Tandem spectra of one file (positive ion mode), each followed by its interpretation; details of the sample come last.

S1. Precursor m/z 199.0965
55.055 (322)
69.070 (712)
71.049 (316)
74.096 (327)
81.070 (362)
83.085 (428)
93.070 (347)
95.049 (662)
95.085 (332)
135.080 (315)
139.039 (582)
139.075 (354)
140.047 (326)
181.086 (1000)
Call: C10H15O4+; most likely C10H14O4 as [M+H]+. No structure assigned. Estimated probability 0.97. tR 0.1 min.
Annotated peaks: 55.055 C4H7+ | 69.070 C5H9+ | 71.049 C4H7O+ | 81.070 C6H9+ | 83.085 C6H11+ | 93.070 C7H9+ | 95.049 C6H7O+ | 95.085 C7H11+ | 135.080 C9H11O+ (CH2O2 + H2O lost) | 139.039 C7H7O3+ (C3H8O lost) | 139.075 C8H11O2+ (C2H4O2 lost) | 140.047 C7H8O3+• | 181.086 C10H13O3+ (H2O lost)

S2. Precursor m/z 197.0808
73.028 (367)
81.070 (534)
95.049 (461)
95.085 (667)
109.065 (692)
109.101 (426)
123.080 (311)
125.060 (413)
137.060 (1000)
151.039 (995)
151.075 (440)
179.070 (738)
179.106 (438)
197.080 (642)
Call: C10H13O4+; most likely C10H12O4 as [M+H]+. No structure assigned. Estimated probability 0.91. tR 0.1 min.
Annotated peaks: 73.028 C3H5O2+ | 81.070 C6H9+ | 95.049 C6H7O+ | 95.085 C7H11+ | 109.065 C7H9O+ (C3H4O3 lost) | 109.101 C8H13+ (C2O4 lost) | 123.080 C8H11O+ (C2H2O3 lost) | 125.060 C7H9O2+ (C3H4O2 lost) | 137.060 C8H9O2+ (C2H4O2 lost) | 151.039 C8H7O3+ (C2H6O lost) | 151.075 C9H11O2+ (CH2O2 lost) | 179.070 C10H11O3+ (H2O lost) | 197.080 C10H13O4+ precursor

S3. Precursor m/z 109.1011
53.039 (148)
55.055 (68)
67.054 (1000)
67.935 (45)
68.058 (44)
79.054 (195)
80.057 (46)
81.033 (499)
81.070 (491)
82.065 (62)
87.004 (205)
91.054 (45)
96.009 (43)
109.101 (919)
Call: Ion formula C8H13+; adduct and structure open. Estimated probability 1.00. tR 0.1 min.
Annotated peaks: 53.039 C4H5+ (C4H8 lost) | 55.055 C4H7+ (C4H6 lost) | 67.054 C5H7+ (C3H6 lost) | 79.054 C6H7+ (C2H6 lost) | 81.070 C6H9+ (C2H4 lost) | 109.101 C8H13+ precursor

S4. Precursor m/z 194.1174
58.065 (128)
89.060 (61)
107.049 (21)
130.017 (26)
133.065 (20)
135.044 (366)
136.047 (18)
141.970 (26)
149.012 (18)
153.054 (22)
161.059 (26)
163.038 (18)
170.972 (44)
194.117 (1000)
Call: Ion formula C11H16NO2+; adduct and structure open. Estimated probability 0.99. tR 0.3 min.
Annotated peaks: 58.065 C3H8N+ | 107.049 C7H7O+ (C4H9NO lost) | 133.065 C9H9O+ (C2H7NO lost) | 135.044 C8H7O2+ (C3H9N lost) | 194.117 C11H16NO2+ precursor
Possible structures (probability): 22% (3-carboxyphenyl)methyl-trimethylazanium, C[N+](C)(C)Cc1cccc(C(=O)O)c1 as [M]+ | 17% (4-carboxyphenyl)methyl-trimethylazanium, C[N+](C)(C)Cc1ccc(C(=O)O)cc1 as [M]+ | 11% 1,3-Benzodioxolylbutanamine, CCC(N)Cc1ccc2c(c1)OCO2 as [M+H]+ | 3% C[N+](C)(C)CC(=O)c1ccc(O)cc1 as [M]+ (in silico) | 47% not listed

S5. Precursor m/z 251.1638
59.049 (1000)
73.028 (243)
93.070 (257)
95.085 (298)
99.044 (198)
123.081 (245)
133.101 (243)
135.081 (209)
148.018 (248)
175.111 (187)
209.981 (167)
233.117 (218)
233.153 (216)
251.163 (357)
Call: C15H23O3+; most likely C15H22O3 as [M+H]+. No structure assigned. Estimated probability 0.95. tR 0.5 min.
Annotated peaks: 59.049 C3H7O+ | 73.028 C3H5O2+ | 93.070 C7H9+ | 95.085 C7H11+ | 99.044 C5H7O2+ | 123.081 C8H11O+ | 133.101 C10H13+ | 135.081 C9H11O+ | 175.111 C12H15O+ (C3H8O2 lost) | 233.153 C15H21O2+ (H2O lost) | 251.163 C15H23O3+ precursor

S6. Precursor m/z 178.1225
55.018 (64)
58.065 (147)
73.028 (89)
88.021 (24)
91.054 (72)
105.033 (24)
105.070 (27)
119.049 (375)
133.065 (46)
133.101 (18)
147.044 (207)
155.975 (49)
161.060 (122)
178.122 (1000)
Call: Ion formula C11H16NO+; adduct and structure open. Estimated probability 0.94. tR 0.5 min.
Annotated peaks: 55.018 C3H3O+ | 58.065 C3H8N+ | 91.054 C7H7+ (C4H9NO lost) | 105.033 C7H5O+ (C4H11N lost) | 105.070 C8H9+ (C3H7NO lost) | 119.049 C8H7O+ (C3H9N lost) | 133.065 C9H9O+ (C2H7N lost) | 133.101 C10H13+ (CH3NO lost) | 178.122 C11H16NO+ precursor
Possible structures for C11H16NO [M]+ (probability): 33% trimethyl(phenacyl)azanium, C[N+](C)(C)CC(=O)c1ccccc1 | 67% not listed

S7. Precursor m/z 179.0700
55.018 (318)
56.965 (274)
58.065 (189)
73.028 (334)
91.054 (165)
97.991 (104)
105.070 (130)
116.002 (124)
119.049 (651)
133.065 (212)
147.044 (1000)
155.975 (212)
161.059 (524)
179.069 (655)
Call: C10H11O3+; most likely C10H10O3 as [M+H]+. No structure assigned. Estimated probability 0.95. tR 0.6 min.
Annotated peaks: 55.018 C3H3O+ | 73.028 C3H5O2+ | 91.054 C7H7+ (C3H4O3 lost) | 105.070 C8H9+ (C2H2O3 lost) | 119.049 C8H7O+ (C2H4O2 lost) | 133.065 C9H9O+ (CH2O2 lost) | 147.044 C9H7O2+ (CH4O lost) | 161.059 C10H9O2+ (H2O lost) | 179.069 C10H11O3+ precursor

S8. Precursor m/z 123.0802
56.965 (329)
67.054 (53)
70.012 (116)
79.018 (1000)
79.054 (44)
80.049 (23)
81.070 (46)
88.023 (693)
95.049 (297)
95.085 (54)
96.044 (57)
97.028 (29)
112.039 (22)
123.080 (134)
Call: C8H11O+; most likely C8H10O as [M+H]+. No structure assigned. Estimated probability 0.97. tR 0.7 min.
Annotated peaks: 67.054 C5H7+ (C3H4O lost) | 79.018 C5H3O+ (C3H8 lost) | 79.054 C6H7+ (C2H4O lost) | 81.070 C6H9+ (C2H2O lost) | 95.049 C6H7O+ (C2H4 lost) | 95.085 C7H11+ (CO lost) | 123.080 C8H11O+ precursor

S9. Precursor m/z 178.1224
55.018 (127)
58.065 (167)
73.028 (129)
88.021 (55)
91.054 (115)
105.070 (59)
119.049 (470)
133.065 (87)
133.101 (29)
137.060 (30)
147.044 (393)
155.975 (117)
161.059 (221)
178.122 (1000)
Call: Ion formula C11H16NO+; adduct and structure open. Estimated probability 0.94. tR 0.9 min.
Annotated peaks: 55.018 C3H3O+ | 58.065 C3H8N+ | 91.054 C7H7+ (C4H9NO lost) | 105.070 C8H9+ (C3H7NO lost) | 119.049 C8H7O+ (C3H9N lost) | 133.065 C9H9O+ (C2H7N lost) | 133.101 C10H13+ (CH3NO lost) | 178.122 C11H16NO+ precursor
Possible structures for C11H16NO [M]+ (probability): 33% trimethyl(phenacyl)azanium, C[N+](C)(C)CC(=O)c1ccccc1 | 67% not listed

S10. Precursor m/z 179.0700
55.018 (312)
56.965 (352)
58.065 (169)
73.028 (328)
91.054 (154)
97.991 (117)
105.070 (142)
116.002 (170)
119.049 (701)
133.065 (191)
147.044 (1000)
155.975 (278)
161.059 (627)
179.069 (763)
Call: C10H11O3+; most likely C10H10O3 as [M+H]+. No structure assigned. Estimated probability 0.96. tR 1.0 min.
Annotated peaks: 55.018 C3H3O+ | 73.028 C3H5O2+ | 91.054 C7H7+ (C3H4O3 lost) | 105.070 C8H9+ (C2H2O3 lost) | 119.049 C8H7O+ (C2H4O2 lost) | 133.065 C9H9O+ (CH2O2 lost) | 147.044 C9H7O2+ (CH4O lost) | 161.059 C10H9O2+ (H2O lost) | 179.069 C10H11O3+ precursor
Possible structures for C10H10O3 [M+H]+ (probability): 16% Coniferyl aldehyde, COc1cc(C=CC=O)ccc1O | 5% 3-(3-hydroxy-4-methoxyphenyl)prop-2-enal, COc1ccc(C=CC=O)cc1O | 5% Methyl 4-hydroxycinnamate, COC(=O)C=Cc1ccc(O)cc1 | 74% not listed

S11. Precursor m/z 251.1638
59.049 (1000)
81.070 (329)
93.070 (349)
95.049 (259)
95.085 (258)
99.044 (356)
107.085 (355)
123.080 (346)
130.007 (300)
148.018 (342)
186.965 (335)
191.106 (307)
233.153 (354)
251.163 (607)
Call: Ion formula C15H23O3+; adduct and structure open. Estimated probability 1.00. tR 1.1 min.
Annotated peaks: 59.049 C3H7O+ | 81.070 C6H9+ | 93.070 C7H9+ | 95.049 C6H7O+ | 95.085 C7H11+ | 99.044 C5H7O2+ | 107.085 C8H11+ | 123.080 C8H11O+ | 191.106 C12H15O2+ (C3H8O lost) | 233.153 C15H21O2+ (H2O lost) | 251.163 C15H23O3+ precursor

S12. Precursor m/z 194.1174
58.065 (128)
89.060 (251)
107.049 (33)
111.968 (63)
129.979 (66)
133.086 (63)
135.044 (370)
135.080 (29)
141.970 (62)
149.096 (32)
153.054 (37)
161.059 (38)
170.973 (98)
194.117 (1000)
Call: Ion formula C11H16NO2+; adduct and structure open. Estimated probability 1.00. tR 1.8 min.
Annotated peaks: 58.065 C3H8N+ | 107.049 C7H7O+ (C4H9NO lost) | 135.044 C8H7O2+ (C3H9N lost) | 135.080 C9H11O+ (C2H5NO lost) | 149.096 C10H13O+ (CH3NO lost) | 194.117 C11H16NO2+ precursor
Possible structures for C11H16NO2 [M]+ (probability): 15% (4-carboxyphenyl)methyl-trimethylazanium, C[N+](C)(C)Cc1ccc(C(=O)O)cc1 | 85% not listed

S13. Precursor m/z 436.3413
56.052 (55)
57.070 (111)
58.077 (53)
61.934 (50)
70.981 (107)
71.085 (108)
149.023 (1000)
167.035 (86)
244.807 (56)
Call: C26H46NO4+; most likely C26H42O4 as [M+NH4]+. No structure assigned. Likely class: Benzene and substituted derivatives. Estimated probability 0.95. tR 2.5 min.
Annotated peaks: 57.070 C4H9+ | 71.085 C5H11+ | 149.023 C8H5O3+ | 167.035 C8H7O4+

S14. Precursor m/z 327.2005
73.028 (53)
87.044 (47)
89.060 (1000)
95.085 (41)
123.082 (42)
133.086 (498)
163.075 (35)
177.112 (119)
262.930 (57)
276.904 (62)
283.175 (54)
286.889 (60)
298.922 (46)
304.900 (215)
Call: heptaethylene glycol, OCCOCCOCCOCCOCCOCCOCCO; C14H30O8, [M+H]+. No standard was run. Estimated probability 0.96. tR 2.7 min.
Annotated peaks: 73.028 C3H5O2+ | 87.044 C4H7O2+ | 89.060 C4H9O2+ | 95.085 C7H11+ | 133.086 C6H13O3+ | 177.112 C8H17O4+ | 283.175 C12H27O7+ (C2H4O lost)
Possible structures for C14H30O8 [M+H]+ (probability): 96% heptaethylene glycol, OCCOCCOCCOCCOCCOCCOCCO | 4% not listed

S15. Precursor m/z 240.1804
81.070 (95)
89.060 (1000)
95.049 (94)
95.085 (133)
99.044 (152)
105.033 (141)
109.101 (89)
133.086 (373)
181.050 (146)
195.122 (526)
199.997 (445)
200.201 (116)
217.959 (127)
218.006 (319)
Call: C10H26NO5+; most likely C10H22O5 as [M+NH4]+. No structure assigned. Likely class: Organooxygen compounds. Estimated probability 0.93. tR 3.0 min.
Annotated peaks: 81.070 C6H9+ | 89.060 C4H9O2+ | 95.049 C6H7O+ | 95.085 C7H11+ | 99.044 C5H7O2+ | 109.101 C8H13+ | 195.122 C8H19O5+ (C2H7N lost)
Possible structures for C10H22O5 [M+NH4]+ (probability): 32% 3,6,9,12-Tetraoxatetradecan-1-ol, CCOCCOCCOCCOCCO | 68% not listed

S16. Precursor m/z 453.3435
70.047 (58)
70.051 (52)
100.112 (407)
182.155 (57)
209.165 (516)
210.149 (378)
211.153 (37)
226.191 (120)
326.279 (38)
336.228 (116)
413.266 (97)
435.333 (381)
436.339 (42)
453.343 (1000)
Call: Ion formula C24H45N4O4+; adduct and structure open. Estimated probability 1.00. tR 3.2 min.
Annotated peaks: 100.112 C6H14N+ | 182.155 C11H20NO+ | 209.165 C12H21N2O+ | 210.149 C12H20NO2+ | 226.191 C12H24N3O+ | 336.228 C18H30N3O3+ | 435.333 C24H43N4O3+ (H2O lost) | 453.343 C24H45N4O4+ precursor

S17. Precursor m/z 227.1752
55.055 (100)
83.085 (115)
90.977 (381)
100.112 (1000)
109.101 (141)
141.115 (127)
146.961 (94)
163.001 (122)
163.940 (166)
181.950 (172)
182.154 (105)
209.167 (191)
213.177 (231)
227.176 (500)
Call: Ion formula C12H23N2O2+; adduct and structure open. Estimated probability 0.96. tR 3.3 min.
Annotated peaks: 55.055 C4H7+ | 83.085 C6H11+ | 100.112 C6H14N+ | 109.101 C8H13+ | 182.154 C11H20NO+ (CH3NO lost) | 227.176 C12H23N2O2+ precursor

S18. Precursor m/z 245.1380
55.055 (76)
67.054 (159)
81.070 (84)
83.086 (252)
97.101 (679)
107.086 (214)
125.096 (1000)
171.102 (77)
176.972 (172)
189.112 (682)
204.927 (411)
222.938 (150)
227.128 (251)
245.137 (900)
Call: Ion formula C12H21O5+; adduct and structure open. Estimated probability 1.00. tR 3.4 min.
Annotated peaks: 55.055 C4H7+ | 67.054 C5H7+ | 81.070 C6H9+ | 83.086 C6H11+ | 97.101 C7H13+ | 107.086 C8H11+ | 125.096 C8H13O+ | 171.102 C9H15O3+ (C3H6O2 lost) | 189.112 C9H17O4+ (C3H4O lost) | 227.128 C12H19O4+ (H2O lost) | 245.137 C12H21O5+ precursor

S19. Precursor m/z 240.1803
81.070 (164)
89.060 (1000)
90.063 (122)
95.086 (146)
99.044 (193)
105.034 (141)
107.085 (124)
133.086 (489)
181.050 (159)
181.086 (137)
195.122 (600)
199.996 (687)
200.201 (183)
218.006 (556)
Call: C10H26NO5+; most likely C10H22O5 as [M+NH4]+. No structure assigned. Likely class: Organooxygen compounds. Estimated probability 0.92. tR 3.7 min.
Annotated peaks: 81.070 C6H9+ | 89.060 C4H9O2+ | 95.086 C7H11+ | 99.044 C5H7O2+ | 107.085 C8H11+ | 195.122 C8H19O5+ (C2H7N lost)
Possible structures for C10H22O5 [M+NH4]+ (probability): 32% 3,6,9,12-Tetraoxatetradecan-1-ol, CCOCCOCCOCCOCCO | 68% not listed

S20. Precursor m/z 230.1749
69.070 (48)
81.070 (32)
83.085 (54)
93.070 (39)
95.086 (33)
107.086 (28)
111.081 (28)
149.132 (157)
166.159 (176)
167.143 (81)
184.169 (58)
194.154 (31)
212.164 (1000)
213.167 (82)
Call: C12H24NO3+; most likely C12H23NO3 as [M+H]+. No structure assigned. Likely class: Fatty Acyls. Estimated probability 0.98. tR 4.2 min.
Annotated peaks: 69.070 C5H9+ | 83.085 C6H11+ | 149.132 C11H17+ (CH7NO3 lost) | 166.159 C11H20N+ (CH2O2 + H2O lost) | 167.143 C11H19O+ (CH5NO2 lost) | 184.169 C11H22NO+ (CH2O2 lost) | 212.164 C12H22NO2+ (H2O lost)
Possible structures for C12H23NO3 [M+H]+ (probability): 21% 12-amino-12-oxododecanoic acid, NC(=O)CCCCCCCCCCC(=O)O (in silico) | 79% not listed

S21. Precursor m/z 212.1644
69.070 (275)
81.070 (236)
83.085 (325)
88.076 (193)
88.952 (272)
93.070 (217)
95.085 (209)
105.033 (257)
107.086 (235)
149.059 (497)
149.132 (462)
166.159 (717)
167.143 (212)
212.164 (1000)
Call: Ion formula C12H22NO2+; adduct and structure open. Estimated probability 1.00. tR 4.2 min.
Annotated peaks: 69.070 C5H9+ | 81.070 C6H9+ | 83.085 C6H11+ | 88.076 C4H10NO+ | 93.070 C7H9+ | 95.085 C7H11+ | 105.033 C7H5O+ | 107.086 C8H11+ | 149.132 C11H17+ (CH5NO2 lost) | 166.159 C11H20N+ (CH2O2 lost) | 167.143 C11H19O+ (CH3NO lost) | 212.164 C12H22NO2+ precursor

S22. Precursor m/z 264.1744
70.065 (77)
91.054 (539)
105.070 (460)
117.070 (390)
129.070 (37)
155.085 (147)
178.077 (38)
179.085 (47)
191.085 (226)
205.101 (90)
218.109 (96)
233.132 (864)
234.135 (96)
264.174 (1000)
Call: Level 2: Nortriptyline | C19H21N | [M+H]+ | N(C)CCC=C1c2ccccc2CCc2ccccc21. tR 4.5 min.
Annotated peaks: 70.065 C4H8N+ | 91.054 C7H7+ benzyl/tropylium | 105.070 C8H9+ | 117.070 C9H9+ | 129.070 C10H9+ | 155.085 C12H11+ | 179.085 C14H11+ (C5H11N lost) | 191.085 C15H11+ (C4H11N lost) | 205.101 C16H13+ (C3H9N lost) | 218.109 C17H14+• | 233.132 C18H17+ (CH5N lost) | 264.174 C19H22N+ precursor

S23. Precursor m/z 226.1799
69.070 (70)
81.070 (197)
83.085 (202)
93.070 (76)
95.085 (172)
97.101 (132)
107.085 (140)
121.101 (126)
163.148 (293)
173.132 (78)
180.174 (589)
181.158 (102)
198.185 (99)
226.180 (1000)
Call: Ion formula C13H24NO2+; adduct and structure open. Estimated probability 1.00. tR 4.5 min.
Annotated peaks: 69.070 C5H9+ | 81.070 C6H9+ | 83.085 C6H11+ | 93.070 C7H9+ | 95.085 C7H11+ | 97.101 C7H13+ | 107.085 C8H11+ | 121.101 C9H13+ | 163.148 C12H19+ (CH5NO2 lost) | 173.132 C13H17+ (2 H2O + NH3 lost) | 180.174 C12H22N+ (CH2O2 lost) | 181.158 C12H21O+ (CH3NO lost) | 198.185 C12H24NO+ (CO lost) | 226.180 C13H24NO2+ precursor

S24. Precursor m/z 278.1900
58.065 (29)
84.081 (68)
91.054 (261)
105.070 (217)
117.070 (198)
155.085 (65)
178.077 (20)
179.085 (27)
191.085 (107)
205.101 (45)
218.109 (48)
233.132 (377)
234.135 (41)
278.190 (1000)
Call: [M+H]+ of Amitriptyline (C20H23N); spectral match. CN(C)CCC=C1c2ccccc2CCc2ccccc21. tR 4.5 min.
Annotated peaks: 58.065 C3H8N+ dimethyliminium | 84.081 C5H10N+ | 91.054 C7H7+ benzyl/tropylium | 105.070 C8H9+ | 117.070 C9H9+ | 155.085 C12H11+ | 179.085 C14H11+ (C6H13N lost) | 191.085 C15H11+ (C5H13N lost) | 205.101 C16H13+ (C4H11N lost) | 218.109 C17H14+• | 233.132 C18H17+ (C2H7N lost) | 278.190 C20H24N+ precursor

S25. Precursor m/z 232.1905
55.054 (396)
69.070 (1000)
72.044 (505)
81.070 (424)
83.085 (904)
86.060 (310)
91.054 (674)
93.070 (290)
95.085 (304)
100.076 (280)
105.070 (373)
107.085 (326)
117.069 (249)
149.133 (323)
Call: Ion formula C12H26NO3+; adduct and structure open. Estimated probability 1.00. tR 4.6 min.
Annotated peaks: 55.054 C4H7+ | 69.070 C5H9+ | 72.044 C3H6NO+ | 81.070 C6H9+ | 83.085 C6H11+ | 86.060 C4H8NO+ | 91.054 C7H7+ | 93.070 C7H9+ | 95.085 C7H11+ | 100.076 C5H10NO+ | 105.070 C8H9+ | 107.085 C8H11+ | 117.069 C9H9+ | 149.133 C11H17+ (CH9NO3 lost)

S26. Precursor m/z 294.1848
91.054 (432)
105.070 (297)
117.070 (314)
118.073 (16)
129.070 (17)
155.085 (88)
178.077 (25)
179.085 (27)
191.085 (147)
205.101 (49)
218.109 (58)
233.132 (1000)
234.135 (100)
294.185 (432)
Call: Ion formula C20H24NO+; adduct and structure open. Estimated probability 1.00. tR 4.7 min.
Annotated peaks: 91.054 C7H7+ | 105.070 C8H9+ | 117.070 C9H9+ | 155.085 C12H11+ | 191.085 C15H11+ | 205.101 C16H13+ (C4H11NO lost) | 233.132 C18H17+ (C2H7NO lost) | 294.185 C20H24NO+ precursor

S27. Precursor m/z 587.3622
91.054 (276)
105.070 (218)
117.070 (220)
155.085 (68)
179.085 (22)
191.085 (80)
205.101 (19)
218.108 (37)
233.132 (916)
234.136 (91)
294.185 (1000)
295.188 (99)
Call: Ion formula C40H47N2O2+; adduct and structure open. Likely class: Dibenzocycloheptenes. Estimated probability 0.99. tR 4.7 min.
Annotated peaks: 91.054 C7H7+ | 105.070 C8H9+ | 117.070 C9H9+ | 155.085 C12H11+ | 191.085 C15H11+ | 233.132 C18H17+ | 294.185 C20H24NO+

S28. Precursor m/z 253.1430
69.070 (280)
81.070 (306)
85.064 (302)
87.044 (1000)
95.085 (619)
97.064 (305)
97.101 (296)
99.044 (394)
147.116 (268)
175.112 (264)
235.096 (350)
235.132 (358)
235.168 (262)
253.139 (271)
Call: C14H21O4+; most likely C14H20O4 as [M+H]+. No structure assigned. Estimated probability 0.95. tR 4.8 min.
Annotated peaks: 69.070 C5H9+ | 81.070 C6H9+ | 85.064 C5H9O+ | 87.044 C4H7O2+ | 95.085 C7H11+ | 97.064 C6H9O+ | 97.101 C7H13+ | 99.044 C5H7O2+ | 147.116 C11H15+ | 175.112 C12H15O+ (C2H6O3 lost) | 235.132 C14H19O3+ (H2O lost)

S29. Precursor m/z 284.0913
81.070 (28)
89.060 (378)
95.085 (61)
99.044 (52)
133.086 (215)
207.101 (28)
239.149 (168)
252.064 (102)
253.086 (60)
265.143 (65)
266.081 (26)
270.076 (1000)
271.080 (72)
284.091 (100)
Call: C16H14NO4+; most likely C16H13NO4 as [M+H]+. No structure assigned. Estimated probability 0.86. tR 4.9 min.
Annotated peaks: 99.044 C5H7O2+ | 252.064 C15H10NO3+ (CH4O lost) | 270.076 C15H12NO4+ (CH2 lost) | 284.091 C16H14NO4+ precursor

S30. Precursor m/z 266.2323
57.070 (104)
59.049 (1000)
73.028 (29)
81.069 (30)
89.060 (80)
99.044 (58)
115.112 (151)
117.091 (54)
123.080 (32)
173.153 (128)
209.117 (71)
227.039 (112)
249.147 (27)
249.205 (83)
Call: C13H32NO4+; most likely C13H28O4 as [M+NH4]+. No structure assigned. Likely class: Organooxygen compounds. Estimated probability 0.98. tR 4.9 min.
Annotated peaks: 57.070 C4H9+ | 59.049 C3H7O+ | 89.060 C4H9O2+ | 99.044 C5H7O2+ | 115.112 C7H15O+ | 117.091 C6H13O2+ | 173.153 C10H21O2+ (C3H11NO2 lost) | 249.205 C13H29O4+ (NH3 lost)
Possible structures for C13H28O4 [M+NH4]+ (probability): 22% 3-[3-(3-butoxypropoxy)propoxy]propan-1-ol, CCCCOCCCOCCCOCCCO | 3% Tri(propylene glycol) butyl ether, CCCCOCC(C)OCC(C)OCC(C)O | 3% CCCCOCCCOCCCOCCOC (in silico) | 72% not listed

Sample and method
Mass spectrometer: Q Exactive
Method: C18 positive ESI Q Exactive Plus
Run type: blank
Data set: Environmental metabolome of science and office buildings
Keywords: built environment
Accession: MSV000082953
